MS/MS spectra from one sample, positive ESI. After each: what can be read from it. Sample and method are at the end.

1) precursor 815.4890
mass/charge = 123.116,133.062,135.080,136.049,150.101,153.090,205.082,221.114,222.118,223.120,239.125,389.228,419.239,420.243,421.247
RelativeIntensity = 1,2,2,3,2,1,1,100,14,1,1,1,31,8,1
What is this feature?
The ion is C44H72NaO12+. RT 371 s.
Ranked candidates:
  Tetranactin, CCC1CC2CCC(O2)C(C)C(=O)OC(CC)CC2CCC(O2)C(C)C(=O)OC(CC)CC2CCC(O2)C(C)C(=O)OC(CC)CC2CCC(O2)C(C)C(=O)O1 as [M+Na]+ 0.18
  Antifungal macrolide, CCC1CC2CCC(O2)C(C)C(=O)OC(CC)CC2CCC(O2)C(C)C(=O)O1 as [2M+Na]+ 0.06
  CCC1CC2CCC(O2)C(C)C(=O)OC(C(C)C)CC2CCC(O2)C(C)C(=O)OC(CC)CC2CCC(O2)C(C)C(=O)OC(C)CC2CCC(O2)C(C)C(=O)O1 as [M+Na]+ 0.03
  CCC1CC2CCC(O2)C(C)C(=O)OC(C)CC2CCC(O2)C(C)C(=O)OC(C(C)C)CC2CCC(O2)C(C)C(=O)OC(CC)CC2CCC(O2)C(C)C(=O)O1 as [M+Na]+ 0.03
  none of these 0.70
Fragment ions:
  m/z 221.114 C11H18NaO3+

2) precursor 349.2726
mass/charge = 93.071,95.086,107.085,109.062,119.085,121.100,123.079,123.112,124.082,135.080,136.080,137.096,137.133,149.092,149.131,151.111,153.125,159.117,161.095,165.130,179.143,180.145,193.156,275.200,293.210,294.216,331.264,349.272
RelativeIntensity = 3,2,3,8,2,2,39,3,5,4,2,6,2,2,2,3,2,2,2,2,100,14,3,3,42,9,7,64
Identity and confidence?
The ion is C22H37O3+. RT 377 s.
Fragment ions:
  m/z 123.079 C8H11O+
  m/z 135.080 C9H11O+
  m/z 137.096 C9H13O+
  m/z 179.143 C12H19O+
  m/z 293.210 C18H29O3+
  m/z 331.264 C22H35O2+
  m/z 349.272 C22H37O3+ precursor

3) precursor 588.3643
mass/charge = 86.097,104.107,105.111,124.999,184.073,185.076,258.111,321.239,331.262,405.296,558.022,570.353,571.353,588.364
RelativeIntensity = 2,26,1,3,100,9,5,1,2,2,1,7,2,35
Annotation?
[M+H]+ of PC 22:3, C30H54NO8P. RT 377 s.
Fragment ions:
  m/z 104.107 C5H14NO+
  m/z 184.073 C5H15NO4P+
  m/z 258.111 C15H16NO3+
  m/z 570.353 C30H53NO7P+
  m/z 588.364 C30H55NO8P+ precursor

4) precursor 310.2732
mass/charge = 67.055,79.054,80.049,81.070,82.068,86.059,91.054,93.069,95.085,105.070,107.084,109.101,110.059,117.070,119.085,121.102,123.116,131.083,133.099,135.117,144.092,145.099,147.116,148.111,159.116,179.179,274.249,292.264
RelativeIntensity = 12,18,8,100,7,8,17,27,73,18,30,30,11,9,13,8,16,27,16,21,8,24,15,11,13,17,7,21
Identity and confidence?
The ion is C19H36NO2+. RT 383 s.
Fragment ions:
  m/z 79.054 C6H7+
  m/z 80.049 C5H6N+
  m/z 81.070 C6H9+
  m/z 86.059 C4H8NO+
  m/z 91.054 C7H7+
  m/z 93.069 C7H9+
  m/z 95.085 C7H11+
  m/z 105.070 C8H9+
  m/z 107.084 C8H11+
  m/z 109.101 C8H13+
  m/z 110.059 C6H8NO+
  m/z 117.070 C9H9+
  m/z 119.085 C9H11+
  m/z 123.116 C9H15+
  m/z 135.117 C10H15+
  m/z 147.116 C11H15+
  m/z 148.111 C10H14N+
  m/z 159.116 C12H15+
  m/z 179.179 C13H23+
  m/z 292.264 C19H34NO+

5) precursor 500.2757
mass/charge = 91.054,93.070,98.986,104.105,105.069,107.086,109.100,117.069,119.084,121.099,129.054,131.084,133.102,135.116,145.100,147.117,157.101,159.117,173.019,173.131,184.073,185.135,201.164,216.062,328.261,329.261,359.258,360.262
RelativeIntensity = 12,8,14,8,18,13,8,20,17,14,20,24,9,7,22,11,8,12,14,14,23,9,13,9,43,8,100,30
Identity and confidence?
The ion is C25H43NO7P+. Likely class: Glycerophospholipids. RT 391 s.
Fragment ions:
  m/z 91.054 C7H7+
  m/z 93.070 C7H9+
  m/z 105.069 C8H9+
  m/z 107.086 C8H11+
  m/z 117.069 C9H9+
  m/z 119.084 C9H11+
  m/z 129.054 C6H9O3+
  m/z 135.116 C10H15+
  m/z 145.100 C11H13+
  m/z 147.117 C11H15+
  m/z 157.101 C12H13+
  m/z 159.117 C12H15+
  m/z 184.073 C5H15NO4P+
  m/z 201.164 C15H21+
  m/z 216.062 C5H15NO6P+
  m/z 328.261 C22H34NO+
  m/z 359.258 C23H35O3+

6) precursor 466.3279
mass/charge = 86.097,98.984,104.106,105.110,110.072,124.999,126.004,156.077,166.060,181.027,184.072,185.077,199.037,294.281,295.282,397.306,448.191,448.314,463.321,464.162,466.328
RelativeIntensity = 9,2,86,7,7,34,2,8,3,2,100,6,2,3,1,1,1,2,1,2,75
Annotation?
C23H49NO6P+; most likely C23H48NO6P as [M+H]+. No structure assigned. RT 396 s.
Fragment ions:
  m/z 86.097 C5H12N+
  m/z 104.106 C5H14NO+
  m/z 124.999 C2H6O4P+
  m/z 184.072 C5H15NO4P+

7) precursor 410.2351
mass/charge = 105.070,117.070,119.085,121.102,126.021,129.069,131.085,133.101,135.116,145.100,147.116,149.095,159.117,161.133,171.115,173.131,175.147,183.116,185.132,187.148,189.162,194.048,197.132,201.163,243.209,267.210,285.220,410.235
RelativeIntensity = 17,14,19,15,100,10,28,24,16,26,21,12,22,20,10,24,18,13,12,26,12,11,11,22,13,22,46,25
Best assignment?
[M+H]+ of FA 20:5 amide of taurine, C22H35NO4S; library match, given at the level the spectrum supports. RT 398 s.
Fragment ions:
  m/z 105.070 C8H9+
  m/z 117.070 C9H9+
  m/z 119.085 C9H11+
  m/z 121.102 C9H13+
  m/z 126.021 C2H8NO3S+
  m/z 129.069 C10H9+
  m/z 131.085 C10H11+
  m/z 133.101 C10H13+
  m/z 135.116 C10H15+
  m/z 145.100 C11H13+
  m/z 147.116 C11H15+
  m/z 149.095 C10H13O+
  m/z 159.117 C12H15+
  m/z 161.133 C12H17+
  m/z 173.131 C13H17+
  m/z 175.147 C13H19+
  m/z 183.116 C14H15+
  m/z 185.132 C14H17+
  m/z 187.148 C14H19+
  m/z 189.162 C14H21+
  m/z 194.048 C6H12NO4S+
  m/z 197.132 C15H17+
  m/z 201.163 C15H21+
  m/z 243.209 C18H27+
  m/z 267.210 C20H27+
  m/z 285.220 C20H29O+
  m/z 410.235 C22H36NO4S+ precursor

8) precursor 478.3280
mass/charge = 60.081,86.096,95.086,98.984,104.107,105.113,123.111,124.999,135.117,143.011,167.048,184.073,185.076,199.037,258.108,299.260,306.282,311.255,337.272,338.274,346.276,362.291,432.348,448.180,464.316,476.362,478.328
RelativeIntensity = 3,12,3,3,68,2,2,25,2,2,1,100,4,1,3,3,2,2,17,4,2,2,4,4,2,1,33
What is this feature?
The ion is C24H49NO6P+. Likely class: Glycerophospholipids. RT 400 s.
Fragment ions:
  m/z 86.096 C5H12N+
  m/z 104.107 C5H14NO+
  m/z 124.999 C2H6O4P+
  m/z 184.073 C5H15NO4P+
  m/z 337.272 C21H37O3+
  m/z 478.328 C24H49NO6P+ precursor

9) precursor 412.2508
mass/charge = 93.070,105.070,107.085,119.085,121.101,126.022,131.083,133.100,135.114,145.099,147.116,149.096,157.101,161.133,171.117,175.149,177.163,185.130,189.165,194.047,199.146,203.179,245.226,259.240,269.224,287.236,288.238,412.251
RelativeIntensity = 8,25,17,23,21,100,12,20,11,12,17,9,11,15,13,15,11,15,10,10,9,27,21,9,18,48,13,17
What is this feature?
C22H37NO4S, seen as [M+H]+: FA 20:4 amide of taurine. RT 419 s.
Fragment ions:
  m/z 93.070 C7H9+
  m/z 105.070 C8H9+
  m/z 107.085 C8H11+
  m/z 119.085 C9H11+
  m/z 121.101 C9H13+
  m/z 126.022 C2H8NO3S+
  m/z 133.100 C10H13+
  m/z 147.116 C11H15+
  m/z 149.096 C10H13O+
  m/z 157.101 C12H13+
  m/z 161.133 C12H17+
  m/z 171.117 C13H15+
  m/z 175.149 C13H19+
  m/z 177.163 C13H21+
  m/z 194.047 C6H12NO4S+
  m/z 203.179 C15H23+
  m/z 245.226 C18H29+
  m/z 269.224 C20H29+
  m/z 287.236 C20H31O+
  m/z 412.251 C22H38NO4S+ precursor

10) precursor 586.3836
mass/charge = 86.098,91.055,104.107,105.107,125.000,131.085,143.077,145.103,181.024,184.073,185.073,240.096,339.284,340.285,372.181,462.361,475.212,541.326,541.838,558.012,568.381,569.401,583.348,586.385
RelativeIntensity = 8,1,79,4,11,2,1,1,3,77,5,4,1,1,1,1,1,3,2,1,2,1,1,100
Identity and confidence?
[M+H]+ of LPC 23:4, C31H56NO7P (rule-based lipid annotation). RT 424 s.
Fragment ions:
  m/z 104.107 C5H14NO+
  m/z 125.000 C2H6O4P+
  m/z 184.073 C5H15NO4P+
  m/z 586.385 C31H57NO7P+ precursor

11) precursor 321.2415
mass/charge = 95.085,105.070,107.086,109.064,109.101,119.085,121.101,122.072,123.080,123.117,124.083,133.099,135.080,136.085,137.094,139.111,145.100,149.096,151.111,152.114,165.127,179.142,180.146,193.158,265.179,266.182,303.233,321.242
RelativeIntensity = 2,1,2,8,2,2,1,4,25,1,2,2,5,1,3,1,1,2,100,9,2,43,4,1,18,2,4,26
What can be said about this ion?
The ion is C20H33O3+. RT 428 s.
Fragment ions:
  m/z 109.064 C7H9O+
  m/z 123.080 C8H11O+
  m/z 135.080 C9H11O+
  m/z 151.111 C10H15O+
  m/z 179.142 C12H19O+
  m/z 265.179 C16H25O3+
  m/z 321.242 C20H33O3+ precursor

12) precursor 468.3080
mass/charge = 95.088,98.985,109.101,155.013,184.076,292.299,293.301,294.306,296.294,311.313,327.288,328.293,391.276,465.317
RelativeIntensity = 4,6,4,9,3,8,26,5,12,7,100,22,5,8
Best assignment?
[M+H]+ of LPE 17:0, C22H46NO7P (rule-based lipid annotation). RT 437 s.
Fragment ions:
  m/z 98.985 H4O4P+
  m/z 292.299 C20H38N+
  m/z 296.294 C19H38NO+
  m/z 327.288 C20H39O3+

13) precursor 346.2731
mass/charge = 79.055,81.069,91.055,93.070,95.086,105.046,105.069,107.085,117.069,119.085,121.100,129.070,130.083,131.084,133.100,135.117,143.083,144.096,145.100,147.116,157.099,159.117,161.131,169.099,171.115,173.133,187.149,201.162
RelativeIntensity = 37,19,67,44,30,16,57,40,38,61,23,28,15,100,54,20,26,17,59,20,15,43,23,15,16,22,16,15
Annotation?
The ion is C22H36NO2+. RT 441 s.
Fragment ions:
  m/z 79.055 C6H7+
  m/z 81.069 C6H9+
  m/z 91.055 C7H7+
  m/z 93.070 C7H9+
  m/z 95.086 C7H11+
  m/z 105.069 C8H9+
  m/z 107.085 C8H11+
  m/z 117.069 C9H9+
  m/z 119.085 C9H11+
  m/z 121.100 C9H13+
  m/z 129.070 C10H9+
  m/z 131.084 C10H11+
  m/z 135.117 C10H15+
  m/z 147.116 C11H15+
  m/z 159.117 C12H15+
  m/z 171.115 C13H15+

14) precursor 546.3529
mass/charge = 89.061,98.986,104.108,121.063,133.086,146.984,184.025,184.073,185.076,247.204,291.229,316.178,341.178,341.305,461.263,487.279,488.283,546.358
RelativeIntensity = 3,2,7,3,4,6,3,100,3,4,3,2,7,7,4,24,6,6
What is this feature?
The ion is C26H54NNaO7P+. Likely class: Glycerophospholipids. This ion alone may not settle the call. RT 460 s.
Fragment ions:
  m/z 146.984 C4H4O4P+
  m/z 247.204 C17H27O+
  m/z 341.305 C21H41O3+
  m/z 487.279 C23H45NaO7P+
  m/z 546.358 C26H54NNaO7P+ precursor

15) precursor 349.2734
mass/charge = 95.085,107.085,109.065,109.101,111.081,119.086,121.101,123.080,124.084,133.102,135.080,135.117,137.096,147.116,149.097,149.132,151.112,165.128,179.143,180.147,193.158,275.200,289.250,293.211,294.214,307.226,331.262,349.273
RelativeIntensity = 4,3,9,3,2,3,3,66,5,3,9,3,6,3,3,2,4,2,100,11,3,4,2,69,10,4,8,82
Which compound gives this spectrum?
The ion is C22H37O3+. RT 464 s.
Fragment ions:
  m/z 109.065 C7H9O+
  m/z 123.080 C8H11O+
  m/z 135.080 C9H11O+
  m/z 137.096 C9H13O+
  m/z 179.143 C12H19O+
  m/z 293.211 C18H29O3+
  m/z 331.262 C22H35O2+
  m/z 349.273 C22H37O3+ precursor

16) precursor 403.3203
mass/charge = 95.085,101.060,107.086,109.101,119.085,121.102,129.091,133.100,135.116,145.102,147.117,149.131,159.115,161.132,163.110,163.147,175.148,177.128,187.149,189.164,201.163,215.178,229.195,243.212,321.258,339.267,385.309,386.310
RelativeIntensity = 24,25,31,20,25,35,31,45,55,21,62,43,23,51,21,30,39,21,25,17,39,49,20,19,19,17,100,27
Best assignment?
The ion is C26H43O3+. RT 465 s.
Fragment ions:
  m/z 95.085 C7H11+
  m/z 101.060 C5H9O2+
  m/z 107.086 C8H11+
  m/z 109.101 C8H13+
  m/z 119.085 C9H11+
  m/z 121.102 C9H13+
  m/z 133.100 C10H13+
  m/z 135.116 C10H15+
  m/z 147.117 C11H15+
  m/z 149.131 C11H17+
  m/z 161.132 C12H17+
  m/z 163.110 C11H15O+
  m/z 163.147 C12H19+
  m/z 175.148 C13H19+
  m/z 177.128 C12H17O+
  m/z 201.163 C15H21+
  m/z 215.178 C16H23+
  m/z 229.195 C17H25+
  m/z 321.258 C24H33+
  m/z 339.267 C24H35O+
  m/z 385.309 C26H41O2+

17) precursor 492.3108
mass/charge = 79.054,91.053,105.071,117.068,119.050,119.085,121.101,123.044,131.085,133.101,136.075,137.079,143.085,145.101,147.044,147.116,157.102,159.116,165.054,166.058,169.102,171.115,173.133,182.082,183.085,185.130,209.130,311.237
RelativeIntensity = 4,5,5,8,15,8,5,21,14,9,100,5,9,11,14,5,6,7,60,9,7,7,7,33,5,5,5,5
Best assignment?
Lipid FA 22:6 amide of tyrosine (C31H41NO4, [M+H]+), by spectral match. Class: N-acyl amide. RT 469 s.
Fragment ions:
  m/z 79.054 C6H7+
  m/z 91.053 C7H7+
  m/z 119.085 C9H11+
  m/z 121.101 C9H13+
  m/z 123.044 C7H7O2+
  m/z 131.085 C10H11+
  m/z 133.101 C10H13+
  m/z 136.075 C8H10NO+
  m/z 143.085 C11H11+
  m/z 145.101 C11H13+
  m/z 147.044 C9H7O2+
  m/z 147.116 C11H15+
  m/z 159.116 C12H15+
  m/z 165.054 C9H9O3+
  m/z 171.115 C13H15+
  m/z 173.133 C13H17+
  m/z 182.082 C9H12NO3+

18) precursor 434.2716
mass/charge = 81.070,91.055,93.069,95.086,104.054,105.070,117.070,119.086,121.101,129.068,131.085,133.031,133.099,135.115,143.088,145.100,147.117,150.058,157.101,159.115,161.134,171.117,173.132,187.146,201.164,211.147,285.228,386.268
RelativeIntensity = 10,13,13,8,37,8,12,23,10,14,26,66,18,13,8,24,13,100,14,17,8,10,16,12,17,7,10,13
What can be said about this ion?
Lipid FA 20:5 amide of methionine (C25H39NO3S, [M+H]+), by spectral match. Compound class: N-acyl amide. RT 476 s.
Fragment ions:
  m/z 81.070 C6H9+
  m/z 93.069 C7H9+
  m/z 95.086 C7H11+
  m/z 105.070 C8H9+
  m/z 117.070 C9H9+
  m/z 121.101 C9H13+
  m/z 131.085 C10H11+
  m/z 133.031 C5H9O2S+
  m/z 143.088 C8H15S+
  m/z 145.100 C11H13+
  m/z 147.117 C11H15+
  m/z 150.058 C5H12NO2S+
  m/z 157.101 C12H13+
  m/z 159.115 C12H15+
  m/z 171.117 C13H15+
  m/z 173.132 C13H17+
  m/z 211.147 C16H19+
  m/z 386.268 C24H36NO3+

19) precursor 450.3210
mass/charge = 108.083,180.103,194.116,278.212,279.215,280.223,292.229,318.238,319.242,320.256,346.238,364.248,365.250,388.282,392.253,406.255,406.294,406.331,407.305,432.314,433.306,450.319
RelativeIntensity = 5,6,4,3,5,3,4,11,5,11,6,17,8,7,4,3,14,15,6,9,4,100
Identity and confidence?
Tentative composition C26H44NO5+. RT 478 s.
Fragment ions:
  m/z 278.212 C17H28NO2+
  m/z 279.215 C14H31O5+
  m/z 320.256 C20H34NO2+
  m/z 346.238 C21H32NO3+
  m/z 364.248 C21H34NO4+
  m/z 388.282 C24H38NO3+
  m/z 392.253 C23H36O5+•
  m/z 406.294 C24H40NO4+
  m/z 406.331 C25H44NO3+
  m/z 450.319 C26H44NO5+ precursor

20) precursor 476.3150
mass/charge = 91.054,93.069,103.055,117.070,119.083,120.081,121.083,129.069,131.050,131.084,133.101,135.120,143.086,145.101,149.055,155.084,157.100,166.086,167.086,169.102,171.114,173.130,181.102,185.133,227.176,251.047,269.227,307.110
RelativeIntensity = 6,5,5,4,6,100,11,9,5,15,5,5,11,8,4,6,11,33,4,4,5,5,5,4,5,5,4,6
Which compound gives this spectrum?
Lipid FA 22:6 amide of phenylalanine (C31H41NO3, [M+H]+), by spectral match. RT 510 s.
Fragment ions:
  m/z 91.054 C7H7+
  m/z 93.069 C7H9+
  m/z 117.070 C9H9+
  m/z 129.069 C10H9+
  m/z 133.101 C10H13+
  m/z 143.086 C11H11+
  m/z 145.101 C11H13+
  m/z 157.100 C12H13+
  m/z 166.086 C9H12NO2+
  m/z 167.086 C13H11+
  m/z 185.133 C14H17+

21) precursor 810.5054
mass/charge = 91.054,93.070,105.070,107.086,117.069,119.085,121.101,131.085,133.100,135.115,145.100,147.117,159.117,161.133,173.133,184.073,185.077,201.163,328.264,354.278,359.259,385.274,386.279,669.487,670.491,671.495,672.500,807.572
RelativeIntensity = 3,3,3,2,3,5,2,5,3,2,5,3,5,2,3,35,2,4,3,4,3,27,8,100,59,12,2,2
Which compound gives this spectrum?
The ion is C47H73NO8P+. Likely class: Glycerophospholipids. RT 586 s.
Fragment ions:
  m/z 119.085 C9H11+
  m/z 131.085 C10H11+
  m/z 145.100 C11H13+
  m/z 159.117 C12H15+
  m/z 184.073 C5H15NO4P+
  m/z 201.163 C15H21+
  m/z 354.278 C24H36NO+
  m/z 385.274 C25H37O3+
  m/z 669.487 C45H65O4+

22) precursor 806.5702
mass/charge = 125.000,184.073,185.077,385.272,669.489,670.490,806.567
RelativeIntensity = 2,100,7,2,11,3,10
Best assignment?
PC 38:6, C46H80NO8P, [M+H]+; phosphatidylcholine by its class-specific fragments. Only the total of carbons and double bonds is known. RT 588 s.
Fragment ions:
  m/z 184.073 C5H15NO4P+
  m/z 669.489 C45H65O4+
  m/z 806.567 C46H81NO8P+ precursor

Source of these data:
Source given for the study: food metagenome
Instrument: maXis
Study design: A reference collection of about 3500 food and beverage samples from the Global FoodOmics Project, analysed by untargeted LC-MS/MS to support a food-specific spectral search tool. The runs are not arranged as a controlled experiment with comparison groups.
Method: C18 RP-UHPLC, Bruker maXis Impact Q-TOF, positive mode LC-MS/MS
Extract: ethanol
Material: food and beverage
Title: Global Foodomics dataset 3500
